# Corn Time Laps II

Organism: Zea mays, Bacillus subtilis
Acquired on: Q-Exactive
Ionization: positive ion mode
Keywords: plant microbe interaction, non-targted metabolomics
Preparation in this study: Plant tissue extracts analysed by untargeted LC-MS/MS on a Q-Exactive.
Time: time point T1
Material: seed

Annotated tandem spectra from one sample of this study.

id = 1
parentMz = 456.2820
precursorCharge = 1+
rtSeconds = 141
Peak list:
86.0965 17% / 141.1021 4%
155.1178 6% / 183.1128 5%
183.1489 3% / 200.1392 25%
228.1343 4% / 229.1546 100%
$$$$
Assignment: Ion formula C21H38N5O6+; adduct and structure open.
Peak formulas, by exact mass: 86.0965 C5H12N+; 155.1178 C8H15N2O+; 183.1128 C9H15N2O2+; 200.1392 C9H18N3O2+; 228.1343 C10H18N3O3+; 229.1546 C11H21N2O3+

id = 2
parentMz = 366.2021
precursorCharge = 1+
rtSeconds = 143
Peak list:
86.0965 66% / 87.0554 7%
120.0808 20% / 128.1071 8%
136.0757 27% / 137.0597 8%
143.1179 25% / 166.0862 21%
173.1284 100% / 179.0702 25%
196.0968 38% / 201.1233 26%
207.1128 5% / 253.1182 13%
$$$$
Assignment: Ion C18H28N3O5+, likely [M+H]+ of C18H27N3O5; structure open.
Peak formulas, by exact mass: 86.0965 C5H12N+; 87.0554 C3H7N2O+; 120.0808 C8H10N+; 128.1071 C7H14NO+; 136.0757 C8H10NO+; 137.0597 C8H9O2+; 143.1179 C7H15N2O+; 166.0862 C9H12NO2+; 173.1284 C8H17N2O2+ (C10H11NO3 lost); 179.0702 C10H11O3+ (C8H17N3O2 lost); 196.0968 C10H14NO3+ (C8H14N2O2 lost); 201.1233 C9H17N2O3+ (C9H11NO2 lost); 207.1128 C11H15N2O2+ (C7H13NO3 lost); 253.1182 C12H17N2O4+ (C6H11NO lost)

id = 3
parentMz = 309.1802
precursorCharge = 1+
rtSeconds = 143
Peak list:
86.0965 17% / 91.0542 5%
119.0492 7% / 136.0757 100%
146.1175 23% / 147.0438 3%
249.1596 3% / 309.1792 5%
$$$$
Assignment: Level 3: related to the [M+H]+ ion of H-Tyr-Leu-OH, CC(C)CC(NC(=O)C(N)Cc1ccc(O)cc1)C(=O)O, with +CH2 (+14.0157 Da). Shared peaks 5, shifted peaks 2. So [M+H]+ of C16H24N2O4. Most simply one more CH2 (methylated form or homolog), position undetermined. The link is tentative.
Peak formulas, by exact mass: 86.0965 C5H12N+; 91.0542 C7H7+; 119.0492 C8H7O+ (C8H18N2O3 lost); 136.0757 C8H10NO+ (C8H15NO3 lost); 146.1175 C7H16NO2+ (C9H9NO2 lost); 147.0438 C9H7O2+ (C7H18N2O2 lost); 249.1596 C14H21N2O2+ (C2H4O2 lost); 309.1792 precursor

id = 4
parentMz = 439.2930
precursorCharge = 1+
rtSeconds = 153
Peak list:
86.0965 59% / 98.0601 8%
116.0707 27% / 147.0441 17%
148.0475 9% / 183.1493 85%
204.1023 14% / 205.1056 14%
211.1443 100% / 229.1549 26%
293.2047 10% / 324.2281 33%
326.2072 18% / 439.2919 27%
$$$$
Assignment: Ion C22H39N4O5+, likely [M+H]+ of C22H38N4O5; structure open. Class: Polypeptides.
Peak formulas, by exact mass: 86.0965 C5H12N+; 98.0601 C5H8NO+; 116.0707 C5H10NO2+; 147.0441 C9H7O2+; 183.1493 C10H19N2O+; 204.1023 C12H14NO2+; 211.1443 C11H19N2O2+; 229.1549 C11H21N2O3+; 324.2281 C17H30N3O3+ (C5H9NO2 lost); 326.2072 C16H28N3O4+ (C6H11NO lost); 439.2919 precursor
Chance of each structure for C22H38N4O5 [M+H]+: CC(C)CC(N)C(=O)N1CCCC1C(=O)NC(CC(C)C)C(=O)N1CCCC1C(=O)O (in silico) 0.07; CCC(C)C(N)C(=O)N1CCCC1C(=O)NC(CC(C)C)C(=O)N1CCCC1C(=O)O (in silico) 0.04; CCC(C)C(NC(=O)C1CCCN1C(=O)C(N)CC(C)C)C(=O)N1CCCC1C(=O)O (in silico) 0.03; other 0.86

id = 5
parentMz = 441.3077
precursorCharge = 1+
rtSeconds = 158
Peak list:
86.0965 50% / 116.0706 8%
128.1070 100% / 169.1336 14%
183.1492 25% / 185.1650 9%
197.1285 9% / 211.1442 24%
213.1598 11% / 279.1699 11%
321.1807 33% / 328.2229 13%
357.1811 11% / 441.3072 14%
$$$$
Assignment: Ion C22H41N4O5+, likely [M+H]+ of C22H40N4O5; structure open.
Peak formulas, by exact mass: 86.0965 C5H12N+; 116.0706 C5H10NO2+; 128.1070 C7H14NO+; 169.1336 C9H17N2O+; 183.1492 C10H19N2O+; 185.1650 C10H21N2O+; 197.1285 C10H17N2O2+; 211.1442 C11H19N2O2+; 213.1598 C11H21N2O2+; 279.1699 C15H23N2O3+ (C7H18N2O2 lost); 328.2229 C16H30N3O4+ (C6H11NO lost); 441.3072 precursor

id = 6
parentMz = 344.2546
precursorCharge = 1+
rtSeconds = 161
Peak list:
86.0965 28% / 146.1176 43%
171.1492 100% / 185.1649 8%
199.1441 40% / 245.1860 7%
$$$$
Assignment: Ion C17H34N3O4+, likely [M+H]+ of C17H33N3O4; structure open.
Peak formulas, by exact mass: 86.0965 C5H12N+; 146.1176 C7H16NO2+ (C10H18N2O2 lost); 171.1492 C9H19N2O+ (C8H15NO3 lost); 185.1649 C10H21N2O+ (C7H13NO3 lost); 199.1441 C10H19N2O2+ (C7H15NO2 lost); 245.1860 C12H25N2O3+ (C5H9NO lost)

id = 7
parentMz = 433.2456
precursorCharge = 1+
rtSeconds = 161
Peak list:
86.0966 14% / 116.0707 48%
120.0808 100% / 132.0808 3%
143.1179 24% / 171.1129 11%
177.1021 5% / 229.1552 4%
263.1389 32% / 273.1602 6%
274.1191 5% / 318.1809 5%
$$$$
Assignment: Ion C22H33N4O5+, likely [M+H]+ of C22H32N4O5; structure open.
Peak formulas, by exact mass: 86.0966 C5H12N+; 116.0707 C5H10NO2+; 120.0808 C8H10N+; 143.1179 C7H15N2O+; 171.1129 C8H15N2O2+; 177.1021 C10H13N2O+; 229.1552 C11H21N2O3+; 263.1389 C14H19N2O3+ (C8H14N2O2 lost); 273.1602 C16H21N2O2+ (C6H12N2O3 lost); 274.1191 C14H16N3O3+ (C8H17NO2 lost); 318.1809 C17H24N3O3+ (C5H9NO2 lost)
Chance of each structure for C22H32N4O5 [M+H]+: CC(C)CC(NC(=O)CN)C(=O)NC(Cc1ccccc1)C(=O)N1CCCC1C(=O)O (in silico) 0.09; CCC(C)C(NC(=O)CN)C(=O)NC(Cc1ccccc1)C(=O)N1CCCC1C(=O)O (in silico) 0.05; other 0.86

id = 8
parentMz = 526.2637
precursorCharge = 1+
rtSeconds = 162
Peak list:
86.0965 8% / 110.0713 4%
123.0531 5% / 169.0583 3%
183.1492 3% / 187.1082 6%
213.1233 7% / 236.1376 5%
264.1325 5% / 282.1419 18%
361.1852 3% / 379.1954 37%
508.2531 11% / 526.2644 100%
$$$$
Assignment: Ion C25H37N5NaO6+, likely [M+Na]+ of C25H37N5O6; structure open.
Peak formulas, by exact mass: 86.0965 C5H12N+; 110.0713 C5H8N3+; 123.0531 C4H8N2NaO+; 169.0583 C5H10N2NaO3+; 183.1492 C10H19N2O+; 213.1233 C10H17N2O3+; 236.1376 C10H19N3NaO2+; 508.2531 C25H35N5NaO5+ (H2O lost); 526.2644 precursor
